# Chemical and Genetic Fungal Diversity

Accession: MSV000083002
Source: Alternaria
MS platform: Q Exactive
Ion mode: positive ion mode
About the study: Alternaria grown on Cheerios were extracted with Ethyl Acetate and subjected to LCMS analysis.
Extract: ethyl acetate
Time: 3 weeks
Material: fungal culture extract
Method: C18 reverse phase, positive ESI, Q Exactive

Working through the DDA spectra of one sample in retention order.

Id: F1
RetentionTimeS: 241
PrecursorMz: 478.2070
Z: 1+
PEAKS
moz=69.070, rel_int=60, id=C5H9+
moz=81.070, rel_int=342, id=C6H9+
moz=86.096, rel_int=1000, id=C5H12N+
moz=95.086, rel_int=53, id=C7H11+
moz=99.080, rel_int=501, id=C6H11O+
moz=123.080, rel_int=56, id=C8H11O+
moz=141.091, rel_int=50, id=C8H13O2+
moz=235.024, rel_int=40, id=C11H7O6+
moz=292.118, rel_int=246, id=C15H18NO5+
moz=320.113, rel_int=501, id=C16H18NO6+
moz=321.116, rel_int=61
moz=338.123, rel_int=65, id=C16H20NO7+
moz=362.123, rel_int=44, id=C18H20NO7+
moz=441.263, rel_int=65
moz=459.272, rel_int=47
moz=460.197, rel_int=51, id=C24H30NO8+ (loss of H2O)
END
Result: Formula only (level 4): ion C24H32NO9+; adduct uncertain.

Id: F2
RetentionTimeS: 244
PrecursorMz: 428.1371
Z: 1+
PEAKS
moz=113.042, rel_int=62, id=C6H9S+
moz=123.044, rel_int=722, id=C7H7O2+
moz=129.000, rel_int=45, id=C5H5O2S+
moz=167.034, rel_int=53, id=C8H7O4+
moz=169.050, rel_int=1000, id=C8H9O4+
moz=170.053, rel_int=48
moz=199.079, rel_int=150, id=C10H15O2S+
moz=207.047, rel_int=52, id=C11H11O2S+
moz=225.058, rel_int=86, id=C11H13O3S+
moz=243.069, rel_int=635, id=C11H15O4S+
moz=244.072, rel_int=50
moz=261.079, rel_int=189, id=C11H17O5S+
moz=411.109, rel_int=60
END
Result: Likely formula C19H22O8S ([M+NH4]+, ion C19H26NO8S+). Estimated probability 1.00.
Candidates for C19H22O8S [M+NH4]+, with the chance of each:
- Cyclothiocurvularin A, CC1CCCC2SCC(O)(C(=O)O)C2C(=O)c2c(O)cc(O)cc2CC(=O)O1: 0.09
- CC1CCCC(SCC(=O)C(=O)O)CC(=O)c2c(O)cc(O)cc2CC(=O)O1 (in silico): 0.04
- other: 0.87

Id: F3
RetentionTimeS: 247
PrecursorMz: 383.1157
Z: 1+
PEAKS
moz=81.070, rel_int=355, id=C6H9+
moz=95.086, rel_int=488, id=C7H11+
moz=115.058, rel_int=102
moz=123.044, rel_int=287, id=C7H7O2+
moz=123.080, rel_int=1000, id=C8H11O+
moz=127.058, rel_int=146
moz=167.034, rel_int=326, id=C8H7O4+
moz=169.050, rel_int=224, id=C8H9O4+
moz=173.063, rel_int=84, id=C8H13O2S+
moz=181.050, rel_int=126, id=C9H9O4+
moz=193.050, rel_int=261, id=C10H9O4+
moz=195.029, rel_int=226, id=C9H7O5+
moz=205.050, rel_int=95, id=C11H9O4+
moz=215.073, rel_int=148, id=C10H15O3S+
moz=273.112, rel_int=235, id=C16H17O4+
moz=291.123, rel_int=180, id=C16H19O5+ (loss of C2H4O2S)
moz=365.105, rel_int=98
moz=383.115, rel_int=298, id=C18H23O7S+ (precursor)
END
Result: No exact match. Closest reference: Sumalarin C, CC1CCCC(SCC(O)C(=O)O)CC(=O)c2c(O)cc(O)cc2CC(=O)O1 ([M+H]+ 413.1265), shifted by -30.0106 (-CH2O). Formula C18H22O7S, [M+H]+. The formula is firmer than the structure.
